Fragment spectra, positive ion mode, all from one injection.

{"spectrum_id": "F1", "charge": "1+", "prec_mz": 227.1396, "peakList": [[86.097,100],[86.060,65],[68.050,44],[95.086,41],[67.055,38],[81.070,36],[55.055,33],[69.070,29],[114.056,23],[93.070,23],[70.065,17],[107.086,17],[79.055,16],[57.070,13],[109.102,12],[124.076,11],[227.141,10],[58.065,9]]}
Ion C11H19N2O3+, likely [M+H]+ of C11H18N2O3; structure open. Class: Carboxylic acids and derivatives. (p = 0.94). Retention 1.4 min.
Chance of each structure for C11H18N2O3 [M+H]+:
- 0.07 cyclo(L-Leu-L-4-Hyp), CC(C)CC1NC(=O)C2CC(O)CN2C1=O
- 0.06 CC(C)CC1NC(=O)C2C(O)CCN2C1=O
- 0.05 CCC(C)C1NC(=O)C2CC(O)CN2C1=O
- 0.05 CCC(C)C1NC(=O)C2C(O)CCN2C1=O
- 0.77 something else
Peaks:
- 55.055 C4H7+ (C7H12N2O3 lost)
- 57.070 C4H9+ (C7H10N2O3 lost)
- 58.065 C3H8N+ (C8H11NO3 lost)
- 67.055 C5H7+ (C6H12N2O3 lost)
- 68.050 C4H6N+ (C7H13NO3 lost)
- 69.070 C5H9+ (C6H10N2O3 lost)
- 70.065 C4H8N+ (C7H11NO3 lost)
- 79.055 C6H7+ (C5H12N2O3 lost)
- 81.070 C6H9+ (C5H10N2O3 lost)
- 86.060 C4H8NO+ (C7H11NO2 lost)
- 86.097 C5H12N+ (C6H7NO3 lost)
- 93.070 C7H9+ (C4H10N2O3 lost)
- 95.086 C7H11+ (C4H8N2O3 lost)
- 107.086 C8H11+ (C3H8N2O3 lost)
- 109.102 C8H13+ (C3H6N2O3 lost)
- 114.056 C5H8NO2+ (C6H11NO lost)
- 124.076 C7H10NO+ (C4H9NO2 lost)
- 227.141 C11H19N2O3+ precursor

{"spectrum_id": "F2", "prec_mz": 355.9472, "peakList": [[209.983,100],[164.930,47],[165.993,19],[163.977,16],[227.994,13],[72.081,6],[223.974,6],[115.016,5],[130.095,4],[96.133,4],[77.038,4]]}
Unassigned. Retention 0.8 min.

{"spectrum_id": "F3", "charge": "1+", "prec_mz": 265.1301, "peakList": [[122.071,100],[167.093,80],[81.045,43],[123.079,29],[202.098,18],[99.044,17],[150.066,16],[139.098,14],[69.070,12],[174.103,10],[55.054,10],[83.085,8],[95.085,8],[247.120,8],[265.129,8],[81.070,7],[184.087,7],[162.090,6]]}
Ion C12H17N4O3+, likely [M+H]+ of C12H16N4O3; structure open. (p = 0.72). Retention 1.4 min.
Peaks:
- 55.054 C4H7+
- 69.070 C5H9+ (C7H8N4O3 lost)
- 81.045 C4H5N2+ (C8H12N2O3 lost)
- 81.070 C6H9+ (C6H8N4O3 lost)
- 83.085 C6H11+ (C6H6N4O3 lost)
- 95.085 C7H11+ (C5H6N4O3 lost)
- 99.044 C5H7O2+ (C7H10N4O lost)
- 122.071 C6H8N3+ (C6H9NO3 lost)
- 123.079 C6H9N3+•
- 139.098 C6H11N4+ (C6H6O3 lost)
- 150.066 C7H8N3O+ (C5H9NO2 lost)
- 167.093 C7H11N4O+ (C5H6O2 lost)
- 174.103 C10H12N3+ (C2H5NO3 lost)
- 184.087 C11H10N3+ (CH7NO3 lost)
- 202.098 C11H12N3O+ (CH5NO2 lost)
- 265.129 C12H17N4O3+ precursor

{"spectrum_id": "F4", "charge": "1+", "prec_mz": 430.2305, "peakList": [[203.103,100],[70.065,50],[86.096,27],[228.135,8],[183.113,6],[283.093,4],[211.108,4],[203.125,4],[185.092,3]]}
Ion C18H32N5O7+, likely [M+H]+ of C18H31N5O7; structure open. Class: Polypeptides. (p = 0.99). Retention 1.4 min.
Chance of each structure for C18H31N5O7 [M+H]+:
- 0.14 CCC(C)C(N)C(=O)NC(CC(N)=O)C(=O)N1CCCC1C(=O)NC(CO)C(=O)O (in silico)
- 0.86 something else
Peaks:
- 70.065 C4H8N+
- 86.096 C5H12N+
- 183.113 C9H15N2O2+
- 203.103 C8H15N2O4+
- 211.108 C10H15N2O3+
- 228.135 C10H18N3O3+
- 283.093 C12H15N2O6+ (C6H17N3O lost)

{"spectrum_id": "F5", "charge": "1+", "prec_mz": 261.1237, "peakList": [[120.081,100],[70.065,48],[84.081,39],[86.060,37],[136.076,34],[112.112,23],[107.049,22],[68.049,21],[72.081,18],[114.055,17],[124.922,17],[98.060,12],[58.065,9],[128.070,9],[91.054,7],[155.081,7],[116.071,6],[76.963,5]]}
The ion is C14H17N2O3+. Class: Carboxylic acids and derivatives. (p = 1.00). Retention 0.7 min.
Peaks:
- 58.065 C3H8N+
- 68.049 C4H6N+ (C10H11NO3 lost)
- 70.065 C4H8N+ (C10H9NO3 lost)
- 72.081 C4H10N+ (C10H7NO3 lost)
- 84.081 C5H10N+ (C9H7NO3 lost)
- 86.060 C4H8NO+ (C10H9NO2 lost)
- 91.054 C7H7+ (C7H10N2O3 lost)
- 98.060 C5H8NO+ (C9H9NO2 lost)
- 107.049 C7H7O+ (C7H10N2O2 lost)
- 114.055 C5H8NO2+ (C9H9NO lost)
- 116.071 C5H10NO2+ (C9H7NO lost)
- 120.081 C8H10N+ (C6H7NO3 lost)
- 128.070 C6H10NO2+ (C8H7NO lost)
- 136.076 C8H10NO+ (C6H7NO2 lost)
- 155.081 C7H11N2O2+ (C7H6O lost)

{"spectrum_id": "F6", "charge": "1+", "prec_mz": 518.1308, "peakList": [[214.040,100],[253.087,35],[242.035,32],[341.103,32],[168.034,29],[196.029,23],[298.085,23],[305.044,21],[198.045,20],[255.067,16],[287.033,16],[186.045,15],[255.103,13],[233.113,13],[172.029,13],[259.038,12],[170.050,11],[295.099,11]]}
No confident match or formula. Retention 1.2 min.

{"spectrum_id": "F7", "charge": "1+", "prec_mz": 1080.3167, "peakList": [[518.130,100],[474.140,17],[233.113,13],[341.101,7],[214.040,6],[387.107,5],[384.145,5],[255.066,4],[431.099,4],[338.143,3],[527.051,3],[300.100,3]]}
Unassigned. Retention 1.0 min.

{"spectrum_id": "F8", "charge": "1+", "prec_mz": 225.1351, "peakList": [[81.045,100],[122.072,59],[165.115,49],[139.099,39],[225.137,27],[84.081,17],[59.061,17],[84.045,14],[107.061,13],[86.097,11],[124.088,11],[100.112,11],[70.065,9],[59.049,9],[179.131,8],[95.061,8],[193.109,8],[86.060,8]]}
Ion C10H17N4O2+, likely [M+H]+ of C10H16N4O2; structure open. Class: Diazines. (p = 0.91). Retention 1.2 min.
Chance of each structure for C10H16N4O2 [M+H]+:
- 0.15 CCC(O)C(=O)NCc1cnc(C)nc1N (in silico)
- 0.85 something else
Peaks:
- 59.049 C3H7O+ (C7H10N4O lost)
- 59.061 C2H7N2+ (C8H10N2O2 lost)
- 70.065 C4H8N+ (C6H9N3O2 lost)
- 81.045 C4H5N2+ (C6H12N2O2 lost)
- 84.045 C4H6NO+ (C6H11N3O lost)
- 84.081 C5H10N+ (C5H7N3O2 lost)
- 86.060 C4H8NO+ (C6H9N3O lost)
- 86.097 C5H12N+ (C5H5N3O2 lost)
- 95.061 C5H7N2+ (C5H10N2O2 lost)
- 100.112 C6H14N+ (C4H3N3O2 lost)
- 107.061 C6H7N2+ (C4H10N2O2 lost)
- 122.072 C6H8N3+ (C4H9NO2 lost)
- 225.137 C10H17N4O2+ precursor

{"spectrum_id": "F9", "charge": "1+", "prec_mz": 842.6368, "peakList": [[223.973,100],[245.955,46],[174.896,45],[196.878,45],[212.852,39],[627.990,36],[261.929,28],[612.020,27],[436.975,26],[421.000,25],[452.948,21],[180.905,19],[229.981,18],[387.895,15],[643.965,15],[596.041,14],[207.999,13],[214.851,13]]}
No annotation. Retention 0.8 min.

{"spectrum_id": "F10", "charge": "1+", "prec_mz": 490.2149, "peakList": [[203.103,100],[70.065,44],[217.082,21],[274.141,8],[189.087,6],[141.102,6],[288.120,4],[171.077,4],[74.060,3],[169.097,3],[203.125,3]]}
Ion C19H32N5O10+, likely [M+H]+ of C19H31N5O10; structure open. Class: Polypeptides. (p = 0.99). Retention 1.1 min.
Peaks:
- 70.065 C4H8N+
- 141.102 C7H13N2O+
- 189.087 C7H13N2O4+
- 203.103 C8H15N2O4+
- 217.082 C8H13N2O5+

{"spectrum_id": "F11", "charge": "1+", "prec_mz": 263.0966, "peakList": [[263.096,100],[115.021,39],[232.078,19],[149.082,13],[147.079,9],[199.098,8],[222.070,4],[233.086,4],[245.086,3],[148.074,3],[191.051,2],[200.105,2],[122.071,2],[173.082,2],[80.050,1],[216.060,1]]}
Tentative: Thiochrome (C12H14N4OS, [M+H]+), CC1=C(CCO)SC2=Nc3nc(C)ncc3CN21, or a close isomer. Class: Organoheterocyclic compounds / Diazines. Retention 1.5 min.
Peaks:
- 80.050 C5H6N+ (C7H9N3OS lost)
- 115.021 C5H7OS+ (C7H8N4 lost)
- 122.071 C6H8N3+ (C6H7NOS lost)
- 147.079 C8H9N3+•
- 149.082 C7H9N4+ (C5H6OS lost)
- 173.082 C9H9N4+ (C3H6OS lost)
- 199.098 C11H11N4+ (CH4OS lost)
- 216.060 C11H10N3S+ (CH5NO lost)
- 222.070 C10H12N3OS+ (C2H3N lost)
- 232.078 C11H12N4S+•
- 233.086 C11H13N4S+ (CH2O lost)
- 245.086 C12H13N4S+ (H2O lost)
- 263.096 C12H15N4OS+ precursor

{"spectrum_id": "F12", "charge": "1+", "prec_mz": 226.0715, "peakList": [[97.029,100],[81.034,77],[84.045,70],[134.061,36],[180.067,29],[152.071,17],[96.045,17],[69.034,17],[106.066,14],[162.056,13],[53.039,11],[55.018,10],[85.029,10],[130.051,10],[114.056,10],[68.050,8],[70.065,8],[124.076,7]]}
The ion is C10H12NO5+. Class: Carboxylic acids and derivatives. (p = 1.00). Retention 0.9 min.
Peaks:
- 53.039 C4H5+ (C6H7NO5 lost)
- 55.018 C3H3O+ (C7H9NO4 lost)
- 68.050 C4H6N+ (C6H6O5 lost)
- 69.034 C4H5O+ (C6H7NO4 lost)
- 70.065 C4H8N+ (C6H4O5 lost)
- 81.034 C5H5O+ (C5H7NO4 lost)
- 84.045 C4H6NO+ (C6H6O4 lost)
- 85.029 C4H5O2+ (C6H7NO3 lost)
- 96.045 C5H6NO+ (C5H6O4 lost)
- 97.029 C5H5O2+ (C5H7NO3 lost)
- 106.066 C7H8N+ (C3H4O5 lost)
- 114.056 C5H8NO2+ (C5H4O3 lost)
- 124.076 C7H10NO+ (C3H2O4 lost)
- 130.051 C5H8NO3+ (C5H4O2 lost)
- 134.061 C8H8NO+ (C2H4O4 lost)
- 152.071 C8H10NO2+ (C2H2O3 lost)
- 162.056 C9H8NO2+ (CH2O2 + H2O lost)

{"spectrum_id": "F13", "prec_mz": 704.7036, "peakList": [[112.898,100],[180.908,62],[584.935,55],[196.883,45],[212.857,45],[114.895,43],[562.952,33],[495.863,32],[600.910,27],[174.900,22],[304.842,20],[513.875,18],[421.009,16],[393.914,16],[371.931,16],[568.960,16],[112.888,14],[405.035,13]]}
Not annotated. Retention 0.8 min.

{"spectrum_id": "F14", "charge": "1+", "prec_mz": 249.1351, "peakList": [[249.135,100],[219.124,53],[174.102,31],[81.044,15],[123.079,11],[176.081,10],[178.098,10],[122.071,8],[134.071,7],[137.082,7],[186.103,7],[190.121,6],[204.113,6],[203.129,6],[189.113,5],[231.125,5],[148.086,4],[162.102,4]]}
Tentative composition C12H17N4O2+. (p = 0.79). Retention 1.3 min.
Peaks:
- 81.044 C4H5N2+ (C8H12N2O2 lost)
- 122.071 C6H8N3+ (C6H9NO2 lost)
- 123.079 C6H9N3+•
- 134.071 C7H8N3+ (C5H9NO2 lost)
- 137.082 C6H9N4+ (C6H8O2 lost)
- 148.086 C8H10N3+ (C4H7NO2 lost)
- 162.102 C9H12N3+ (C3H5NO2 lost)
- 174.102 C10H12N3+ (C2H5NO2 lost)
- 176.081 C9H10N3O+ (C3H7NO lost)
- 178.098 C9H12N3O+ (C3H5NO lost)
- 189.113 C10H13N4+ (C2H4O2 lost)
- 190.121 C10H14N4+•
- 203.129 C11H15N4+ (CH2O2 lost)
- 204.113 C11H14N3O+ (CH3NO lost)
- 219.124 C11H15N4O+ (CH2O lost)
- 231.125 C12H15N4O+ (H2O lost)
- 249.135 C12H17N4O2+ precursor

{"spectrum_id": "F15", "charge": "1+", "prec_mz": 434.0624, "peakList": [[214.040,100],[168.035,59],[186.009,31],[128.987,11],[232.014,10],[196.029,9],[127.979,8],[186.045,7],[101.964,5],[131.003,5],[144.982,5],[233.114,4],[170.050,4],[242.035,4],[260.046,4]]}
Unknown. Retention 1.0 min.

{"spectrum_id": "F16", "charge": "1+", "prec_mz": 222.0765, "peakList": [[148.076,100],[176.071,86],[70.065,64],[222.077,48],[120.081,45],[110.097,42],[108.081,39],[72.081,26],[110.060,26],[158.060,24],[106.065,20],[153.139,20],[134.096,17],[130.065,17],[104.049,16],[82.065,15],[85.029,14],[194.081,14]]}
The ion is C11H12NO4+. (p = 1.00). Retention 1.3 min.
Peaks:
- 70.065 C4H8N+ (C7H4O4 lost)
- 82.065 C5H8N+ (C6H4O4 lost)
- 85.029 C4H5O2+ (C7H7NO2 lost)
- 104.049 C7H6N+ (C4H6O4 lost)
- 106.065 C7H8N+ (C4H4O4 lost)
- 108.081 C7H10N+ (C4H2O4 lost)
- 110.060 C6H8NO+ (C5H4O3 lost)
- 120.081 C8H10N+ (C3H2O4 lost)
- 130.065 C9H8N+ (C2H4O4 lost)
- 134.096 C9H12N+ (C2O4 lost)
- 148.076 C9H10NO+ (C2H2O3 lost)
- 158.060 C10H8NO+ (CH2O2 + H2O lost)
- 176.071 C10H10NO2+ (CH2O2 lost)
- 194.081 C10H12NO3+ (CO lost)
- 222.077 C11H12NO4+ precursor

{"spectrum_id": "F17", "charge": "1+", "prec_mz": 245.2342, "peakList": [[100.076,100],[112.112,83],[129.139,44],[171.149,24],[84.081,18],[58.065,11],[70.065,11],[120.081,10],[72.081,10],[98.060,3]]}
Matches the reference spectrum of N1-acetylspermine. Formula C12H28N4O, ion [M+H]+, structure N(CCCNCCCCNCCCN)C(C)=O. Compound class: Organic acids and derivatives / Carboxylic acids and derivatives. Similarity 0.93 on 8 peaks. Retention 0.7 min.
Peaks:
- 58.065 C3H8N+ (C9H21N3O lost)
- 72.081 C4H10N+ (C8H19N3O lost)
- 84.081 C5H10N+ (C7H19N3O lost)
- 100.076 C5H10NO+ (*CCCNC(C)=O)
- 112.112 C7H14N+ (C5H15N3O lost)
- 129.139 C7H17N2+ (*CCCCNCCCN)
- 171.149 C9H19N2O+ (*CCCCNCCCNC(C)=O)

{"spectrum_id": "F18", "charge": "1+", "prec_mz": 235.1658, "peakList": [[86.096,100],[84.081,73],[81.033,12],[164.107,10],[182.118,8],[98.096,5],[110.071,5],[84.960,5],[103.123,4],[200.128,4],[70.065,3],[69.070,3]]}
Ion C10H23N2O4+, likely [M+H]+ of C10H22N2O4; structure open. Class: Organooxygen compounds. (p = 0.95). Retention 0.7 min.
Chance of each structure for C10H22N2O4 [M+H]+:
- 0.39 1-(5-aminopentylamino)-3,4,5-trihydroxypentan-2-one, NCCCCCNCC(=O)C(O)C(O)CO
- 0.03 NCCCCCNCC1OC(O)C(O)C1O (in silico)
- 0.58 something else
Peaks:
- 81.033 C5H5O+ (C5H18N2O3 lost)
- 84.081 C5H10N+ (C5H13NO4 lost)
- 86.096 C5H12N+ (C5H11NO4 lost)
- 98.096 C6H12N+ (C4H11NO4 lost)
- 164.107 C10H14NO+ (H9NO3 lost)
- 182.118 C10H16NO2+ (2 H2O + NH3 lost)

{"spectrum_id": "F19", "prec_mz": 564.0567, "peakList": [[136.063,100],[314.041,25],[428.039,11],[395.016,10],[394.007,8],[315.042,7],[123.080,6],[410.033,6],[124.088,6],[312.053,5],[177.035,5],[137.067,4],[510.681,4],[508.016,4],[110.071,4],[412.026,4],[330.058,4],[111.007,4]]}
Unknown. Retention 1.3 min.

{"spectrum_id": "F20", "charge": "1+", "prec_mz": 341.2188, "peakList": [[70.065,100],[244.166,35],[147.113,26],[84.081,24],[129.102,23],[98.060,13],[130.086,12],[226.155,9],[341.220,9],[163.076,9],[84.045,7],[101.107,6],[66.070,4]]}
[M+H]+ of prolylprolyllysine (C16H28N4O4); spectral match. NCCCCC(NC(=O)C1CCCN1C(=O)C1CCCN1)C(=O)O. (Polypeptides). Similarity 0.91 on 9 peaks. Retention 1.3 min.
Peaks:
- 70.065 C4H8N+ pyrrolinium (proline/pyrrolidine immonium)
- 84.081 C5H10N+
- 98.060 C5H8NO+ (*C(=O)C1CCCN1)
- 101.107 C5H13N2+
- 129.102 C6H13N2O+
- 130.086 C6H12NO2+ (*C(CCCCN)C(=O)O)
- 147.113 C6H15N2O2+ (*NC(CCCCN)C(=O)O)
- 226.155 C11H20N3O2+ (C5H9NO2 lost)
- 341.220 C16H29N4O4+ precursor

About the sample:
Sample origin: Escherichia coli
Mass spectrometer: Orbitrap ID-X
Medium: M20
Method: Orbitrap ID-X LC-MS/MS
Extract: methanol pellet extraction
Title: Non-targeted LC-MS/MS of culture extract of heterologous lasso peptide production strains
